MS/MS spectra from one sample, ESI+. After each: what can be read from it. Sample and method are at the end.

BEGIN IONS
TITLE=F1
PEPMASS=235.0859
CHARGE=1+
151.0546 4
152.0606 4
177.0597 3
178.0636 8
179.0691 7
180.0813 4
205.0755 68 C14H9N2+ loss of CH2O
206.0836 92 C14H10N2+•
207.0917 27 C14H11N2+ loss of CO
235.0864 100 C15H11N2O+ (precursor)
END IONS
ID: Ion C15H11N2O+, likely [M+H]+ of C15H10N2O; structure open. tR 19.7 min.
Candidates for C15H10N2O [M+H]+, with the chance of each: 0.08 1-(furan-3-yl)-9H-pyrido[3,4-b]indole, c1ccc2c(c1)[nH]c1c(-c3ccoc3)nccc12; 0.04 2,10-dihydropyrrolo[2,3-a]carbazole-3-carbaldehyde, O=CC1=c2ccc3c([nH]c4ccccc43)c2=NC1; 0.04 1-(furan-2-yl)-9H-pyrido[3,4-b]indole, c1coc(-c2nccc3c2[nH]c2ccccc23)c1; 0.84 not listed

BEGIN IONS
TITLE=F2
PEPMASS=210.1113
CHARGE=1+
80.0526 26
82.0669 32
94.0674 28
121.0885 24 C8H11N+•
130.0665 55 C9H8N+ loss of C2H8O3
131.0735 64 C9H9N+•
136.1128 100 C9H14N+ loss of C2H2O3
146.0988 94
164.1053 69
182.1172 47 C10H16NO2+ loss of CO
END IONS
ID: Ion C11H16NO3+, likely [M+H]+ of C11H15NO3; structure open. Likely class: Carboxylic acids and derivatives. tR 17.7 min.

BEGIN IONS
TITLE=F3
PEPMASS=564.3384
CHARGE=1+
72.0834 17
86.0965 17 C5H12N+
144.1016 92 C7H14NO2+
181.0981 14 C9H13N2O2+
209.0909 18
280.1692 38 C19H22NO+
308.1590 15
393.2471 100
421.2428 62 C21H33N4O5+
564.3387 37 C28H46N5O7+ (precursor)
END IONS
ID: Ion C28H46N5O7+, likely [M+H]+ of C28H45N5O7; structure open. Likely class: Polypeptides. tR 17.9 min.

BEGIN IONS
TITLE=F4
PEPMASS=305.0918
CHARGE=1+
203.0721 7
204.0789 30
216.0681 7
229.0769 30 C16H9N2+ loss of C2H4O3
230.0835 56 C16H10N2+•
231.0919 42 C16H11N2+ loss of C2H2O3
258.0790 13 C17H10N2O+•
259.0865 100 C17H11N2O+ loss of CH2O2
287.0824 18 C18H11N2O2+ loss of H2O
305.0953 6 C18H13N2O3+ (precursor)
END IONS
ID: Ion C18H13N2O3+, likely [M+H]+ of C18H12N2O3; structure open. tR 17.5 min.

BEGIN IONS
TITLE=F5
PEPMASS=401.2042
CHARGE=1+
55.0571 3
140.0690 6 C5H11NNaO2+
189.0467 3
189.0564 14
239.0414 4
302.1196 6
302.1366 29 C15H21NNaO4+ loss of C5H9NO
348.2936 4
366.3026 7
401.2063 100 C20H30N2NaO5+ (precursor)
END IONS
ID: Ion C20H30N2NaO5+, likely [M+Na]+ of C20H30N2O5; structure open. Likely class: Carboxylic acids and derivatives. Another ion of the same compound would help confirm this. tR 19.8 min.

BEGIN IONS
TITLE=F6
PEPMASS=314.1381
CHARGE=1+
77.0444 6
84.9599 4
93.0705 4
103.0542 26 C8H7+
120.0803 100 C8H10N+
166.0770 2
166.0915 2
268.1294 25
268.1454 6
279.2219 9
END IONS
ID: Ion C18H20NO4+, likely [M+H]+ of C18H19NO4; structure open. Likely class: Carboxylic acids and derivatives. tR 18.5 min.
Candidates for C18H19NO4 [M+H]+, with the chance of each: 0.13 O=C(NC(Cc1ccccc1)C(=O)O)C(O)Cc1ccccc1 (in silico); 0.06 O=C(CCc1ccc(O)cc1)NC(Cc1ccccc1)C(=O)O; 0.04 2-[[2-(4-methoxyphenyl)acetyl]amino]-3-phenylpropanoic acid, COc1ccc(CC(=O)NC(Cc2ccccc2)C(=O)O)cc1; 0.77 not listed

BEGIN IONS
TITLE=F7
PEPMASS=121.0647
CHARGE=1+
50.0170 9
51.0254 26
53.0418 8
53.9408 15
77.0389 100 C6H5+ loss of C2H4O
78.0457 7
79.0545 5 C6H7+ loss of C2H2O
79.9446 12
91.0529 18
103.0540 28 C8H7+ loss of H2O
END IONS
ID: The ion is C8H9O+. tR 17.6 min.

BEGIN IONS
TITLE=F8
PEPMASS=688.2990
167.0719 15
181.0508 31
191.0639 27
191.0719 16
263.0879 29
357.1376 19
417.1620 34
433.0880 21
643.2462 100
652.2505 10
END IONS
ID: No annotation. tR 18.8 min.

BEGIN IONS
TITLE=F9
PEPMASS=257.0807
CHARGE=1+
115.0543 60 C9H7+
141.0702 67 C11H9+
153.0702 16 C12H9+
165.0713 19 C13H9+ loss of C2H4O4
168.0608 14
169.0623 18
183.0714 20
183.0806 30 C13H11O+ loss of C2H2O3
197.0594 100 C13H9O2+ loss of C2H4O2
211.0750 32 C14H11O2+ loss of CH2O2
END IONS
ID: Ion C15H13O4+, likely [M+H]+ of C15H12O4; structure open. tR 18.4 min.

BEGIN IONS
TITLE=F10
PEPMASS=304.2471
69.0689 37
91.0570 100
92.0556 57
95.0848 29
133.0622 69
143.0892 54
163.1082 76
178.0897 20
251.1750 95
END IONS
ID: No confident match or formula. tR 17.6 min.

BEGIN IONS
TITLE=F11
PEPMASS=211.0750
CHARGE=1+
81.0347 44 C5H5O+
115.0543 24 C9H7+ loss of C5H4O2
127.0538 26 C10H7+ loss of C4H4O2
128.0620 32 C10H8+•
152.0616 41 C12H8+•
153.0696 69 C12H9+ loss of C2H2O2
154.0768 26
155.0854 33 C12H11+ loss of C2O2
165.0694 40 C13H9+ loss of CH2O2
183.0798 100 C13H11O+ loss of CO
END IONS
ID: The ion is C14H11O2+. tR 17.1 min.

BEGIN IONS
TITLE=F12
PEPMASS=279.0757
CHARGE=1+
57.0719 3
65.0411 5
93.0335 5 C6H5O+
121.0292 10 C7H5O2+
149.0229 100 C8H5O3+
173.0498 3
183.0365 2
201.0444 13
205.0759 10 C14H9N2+ loss of C2H2O3
233.0709 4 C15H9N2O+ loss of CH2O2
END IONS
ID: C16H11N2O3+ fits the precursor and fragments; [M+H]+ of C16H10N2O3. Structure not assigned. tR 18.8 min.

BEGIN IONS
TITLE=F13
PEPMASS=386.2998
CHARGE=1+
69.0743 10
86.0974 100 C5H12N+
160.1328 69 C8H18NO2+
199.1771 94
227.1675 27
227.1894 14
273.2067 5 C15H29O4+
341.0963 7
END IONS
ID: Ion C20H40N3O4+, likely [M+H]+ of C20H39N3O4; structure open. Likely class: Polypeptides. tR 18.8 min.

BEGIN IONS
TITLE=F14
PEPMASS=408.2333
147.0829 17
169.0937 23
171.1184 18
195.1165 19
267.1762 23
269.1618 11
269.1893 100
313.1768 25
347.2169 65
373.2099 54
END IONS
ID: No confident match or formula. tR 17.9 min.

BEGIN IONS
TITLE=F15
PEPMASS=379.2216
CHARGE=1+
77.0397 13 C6H5+
86.0964 28 C5H12N+
121.0660 8 C8H9O+
142.0747 4
234.1453 100
262.1419 24
END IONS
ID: Ion C20H31N2O5+, likely [M+H]+ of C20H30N2O5; structure open. Likely class: Carboxylic acids and derivatives. tR 18.8 min.

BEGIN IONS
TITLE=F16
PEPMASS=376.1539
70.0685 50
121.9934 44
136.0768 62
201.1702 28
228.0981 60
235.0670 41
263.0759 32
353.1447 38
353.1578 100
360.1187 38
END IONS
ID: Unassigned. tR 15.8 min.

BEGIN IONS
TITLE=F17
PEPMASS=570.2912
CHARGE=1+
156.0838 18
158.0975 32 C11H12N+
168.0801 14 C12H10N+
185.1085 27 C12H13N2+
213.0820 11 C4H13N4O6+
229.1517 21
314.1492 19 C17H20N3O3+
342.1443 100 C18H20N3O4+
455.2288 97 C24H31N4O5+
570.2892 64 C29H40N5O7+ (precursor)
END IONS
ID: Ion C29H40N5O7+, likely [M+H]+ of C29H39N5O7; structure open. tR 16.1 min.

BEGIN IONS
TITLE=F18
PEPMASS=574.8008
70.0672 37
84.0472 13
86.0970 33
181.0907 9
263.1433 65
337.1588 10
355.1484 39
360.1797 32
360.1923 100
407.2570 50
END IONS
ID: Unassigned. tR 17.0 min.

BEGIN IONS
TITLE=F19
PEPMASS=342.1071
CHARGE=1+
140.0470 24 C7H8O3+•
167.0595 100 C11H7N2+
195.0529 17 C9H9NO4+•
195.0610 6
212.0897 5
213.0557 3
215.0606 3
296.1019 33 C16H14N3O3+ loss of CH2O2
296.1133 7
342.1098 37 C17H16N3O5+ (precursor)
END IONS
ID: Ion C17H16N3O5+, likely [M+H]+ of C17H15N3O5; structure open. Likely class: Carboxylic acids and derivatives. tR 18.6 min.
Candidates for C17H15N3O5 [M+H]+, with the chance of each: 0.10 O=C(O)CCC(NC(=O)c1nccc2c1[nH]c1ccccc12)C(=O)O (in silico); 0.09 O=C(O)CCC(NC(=O)c1cc2c(cn1)[nH]c1ccccc12)C(=O)O (in silico); 0.81 not listed

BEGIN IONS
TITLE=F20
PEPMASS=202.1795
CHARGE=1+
56.9450 18
57.0574 2
58.0644 5 C3H8N+
69.0692 31 C5H9+
70.0666 10
84.0799 11 C5H10N+
86.0973 100 C5H12N+
END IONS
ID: Ion C11H24NO2+, likely [M+H]+ of C11H23NO2; structure open. Likely class: Carboxylic acids and derivatives. tR 16.6 min.

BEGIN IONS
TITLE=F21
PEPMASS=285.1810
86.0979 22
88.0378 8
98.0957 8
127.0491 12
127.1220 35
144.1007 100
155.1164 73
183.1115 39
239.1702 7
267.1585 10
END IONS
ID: Unknown. tR 16.8 min.

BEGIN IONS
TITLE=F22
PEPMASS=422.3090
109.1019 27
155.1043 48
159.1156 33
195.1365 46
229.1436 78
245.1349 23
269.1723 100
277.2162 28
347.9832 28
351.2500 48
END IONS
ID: No confident match or formula. tR 19.2 min.

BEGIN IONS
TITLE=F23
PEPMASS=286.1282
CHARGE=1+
69.0714 16
87.0451 8 C4H7O2+
137.0235 100 C7H5O3+
152.1091 7
154.0492 30 C7H8NO3+
155.0365 9
172.0599 71 C7H10NO4+
184.0648 7
222.1118 7 C12H16NO3+ loss of CH2O2 + H2O
240.1247 46 C12H18NO4+ loss of CH2O2
END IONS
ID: Ion C13H20NO6+, likely [M+H]+ of C13H19NO6; structure open. Likely class: Carboxylic acids and derivatives. tR 15.9 min.

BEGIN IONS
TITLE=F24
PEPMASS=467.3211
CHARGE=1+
70.0661 33 C4H8N+
86.0965 18 C5H12N+
144.1010 60
183.1495 93 C10H19N2O+
211.1453 100 C11H19N2O2+
257.1830 19
257.2010 10 C17H25N2+
324.2209 56 C21H28N2O+•
431.3002 10 C24H39N4O3+ loss of 2 H2O
449.2606 14
END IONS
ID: Ion C24H43N4O5+, likely [M+H]+ of C24H42N4O5; structure open. tR 17.0 min.

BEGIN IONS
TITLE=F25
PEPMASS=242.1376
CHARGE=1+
55.0552 8 C4H7+
56.9437 12
83.0432 13
83.0512 14
94.0678 7
110.0605 5 C6H8NO+
127.0577 16
136.0769 12 C8H10NO+
140.0689 52
196.1329 100 C11H18NO2+ loss of CH2O2
END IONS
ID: Ion C12H20NO4+, likely [M+H]+ of C12H19NO4; structure open. Likely class: Carboxylic acids and derivatives. tR 16.7 min.

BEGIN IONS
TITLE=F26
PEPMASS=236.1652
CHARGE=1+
77.0385 19 C6H5+
79.0571 54
84.9612 12
86.0995 32
103.0551 35 C8H7+
105.0711 100 C8H9+
120.0812 5 C8H10N+
139.0096 15
END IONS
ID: The ion is C14H22NO2+. tR 16.9 min.

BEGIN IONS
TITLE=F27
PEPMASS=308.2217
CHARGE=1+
94.0672 4
122.0598 16 C7H8NO+
123.0675 6
136.0751 20 C8H10NO+
179.1302 12 C11H17NO+•
192.1382 11 C12H18NO+
206.1528 3
262.2142 15
290.2109 81 C18H28NO2+ loss of H2O
308.2217 100 C18H30NO3+ (precursor)
END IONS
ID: Ion C18H30NO3+, likely [M+H]+ of C18H29NO3; structure open. Likely class: Pyridines and derivatives. tR 17.5 min.

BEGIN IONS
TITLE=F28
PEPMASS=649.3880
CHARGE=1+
70.0655 14 C4H8N+
181.0919 8
185.1616 8
209.0852 12 C14H11NO+•
229.1544 100 C11H21N2O3+
280.1635 19
308.1522 11 C17H18N5O+
308.1604 7 C15H22N3O4+
393.2484 24
649.3784 39
END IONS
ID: Ion C32H53N6O8+, likely [M+H]+ of C32H52N6O8; structure open. Likely class: Polypeptides. tR 17.0 min.

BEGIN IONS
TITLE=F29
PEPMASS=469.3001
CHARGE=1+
84.0448 10 C4H6NO+
86.0968 100 C5H12N+
129.0658 11 C5H9N2O2+
132.1004 7
197.1246 21 C5H17N4O4+
245.1867 40 C12H25N2O3+
310.2202 21
338.2088 67 C17H28N3O4+
423.1413 9
469.2961 6
END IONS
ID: The ion is C23H41N4O6+. tR 16.5 min.

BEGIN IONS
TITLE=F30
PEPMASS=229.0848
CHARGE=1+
81.0351 36
115.0542 26 C9H7+
128.0623 32 C10H8+•
152.0625 29 C12H8+•
153.0702 69 C12H9+ loss of C2H4O3
154.0767 21
155.0857 41 C12H11+ loss of C2H2O3
165.0703 42 C13H9+ loss of CH2O2 + H2O
183.0802 100 C13H11O+ loss of CH2O2
211.0748 20 C14H11O2+ loss of H2O
END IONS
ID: Ion C14H13O3+, likely [M+H]+ of C14H12O3; structure open. tR 17.1 min.

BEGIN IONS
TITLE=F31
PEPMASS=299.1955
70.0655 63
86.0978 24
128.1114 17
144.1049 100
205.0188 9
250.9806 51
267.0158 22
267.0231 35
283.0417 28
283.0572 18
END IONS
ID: Not annotated. tR 16.7 min.

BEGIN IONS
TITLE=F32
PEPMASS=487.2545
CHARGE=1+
70.0672 30
86.0984 2
129.0676 3
166.0833 2
197.1275 6 C10H17N2O2+
217.1329 2
262.3064 2
263.1396 100 C14H19N2O3+
322.1737 4
487.2529 10 C25H35N4O6+ (precursor)
END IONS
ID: The ion is C25H35N4O6+. tR 15.9 min.

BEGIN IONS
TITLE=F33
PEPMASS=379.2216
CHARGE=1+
69.0715 4
72.0821 3
86.0967 27 C5H12N+
103.0499 4 C3H7N2O2+
118.0814 4
199.1092 3
234.1499 100 C14H20NO2+
262.1414 10
361.1927 4
379.2228 45 C20H31N2O5+ (precursor)
END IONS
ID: Ion C20H31N2O5+, likely [M+H]+ of C20H30N2O5; structure open. Likely class: Carboxylic acids and derivatives. tR 19.7 min.

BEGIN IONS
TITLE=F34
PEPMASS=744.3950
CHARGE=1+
155.1000 57 C5H13F2N2O+
211.0565 63
229.0679 100 C14H10FO2+
235.0985 23
265.0789 50
277.2113 34 C9H25N8O2+
277.2221 17
287.1452 69
295.2281 79 C16H28FN4+
744.3940 55 C40H49F3N9O2+ (precursor)
END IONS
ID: Formula C40H48F3N9O2 ([M+H]+), rings plus double bonds: 20. No structure assigned. tR 17.1 min.

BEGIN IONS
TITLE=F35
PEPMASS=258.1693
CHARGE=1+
69.0718 9
71.0500 39 C4H7O+
86.0968 100 C5H12N+
98.0587 7
99.0442 100 C5H7O2+
110.0632 8
160.1246 8
160.1355 16
166.1218 23 C10H16NO+ loss of C3H8O3
184.1284 22
END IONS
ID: Ion C13H24NO4+, likely [M+H]+ of C13H23NO4; structure open. Likely class: Carboxylic acids and derivatives. tR 17.2 min.
Candidates for C13H23NO4 [M+H]+, with the chance of each: 0.14 CCOC(=O)C(NC(=O)CCC(C)=O)C(C)CC (in silico); 0.86 not listed

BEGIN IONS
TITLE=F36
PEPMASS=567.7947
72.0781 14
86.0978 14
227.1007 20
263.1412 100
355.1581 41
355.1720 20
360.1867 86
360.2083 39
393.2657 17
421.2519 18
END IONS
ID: No annotation. tR 16.3 min.

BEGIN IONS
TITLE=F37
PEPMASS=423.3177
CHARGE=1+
91.0550 8 C7H7+
107.0840 2
278.2088 17 C15H29NNaO2+
423.3171 100 C22H44N2NaO4+ (precursor)
END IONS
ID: Ion C22H44N2NaO4+, likely [M+Na]+ of C22H44N2O4; structure open. Likely class: Fatty Acyls. Another ion of the same compound would help confirm this. tR 20.0 min.

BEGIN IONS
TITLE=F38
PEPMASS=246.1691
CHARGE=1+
81.0713 38
91.0551 24 C7H7+
105.0709 15 C8H9+
119.0854 25 C9H11+
147.1158 73
157.1017 23 C12H13+ loss of H11NO4
165.1272 42 C11H17O+ loss of CH7NO3
175.1091 27
193.1254 18
211.1327 100 C12H19O3+ loss of H2O + NH3
END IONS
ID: Ion C12H24NO4+, likely [M+NH4]+ of C12H20O4; structure open. tR 17.7 min.

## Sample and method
Source given for the study: vinegar
Mass spectrometer: Agilent 5977B,  TripleTOF5600
Sample: material: commercial vinegar
Data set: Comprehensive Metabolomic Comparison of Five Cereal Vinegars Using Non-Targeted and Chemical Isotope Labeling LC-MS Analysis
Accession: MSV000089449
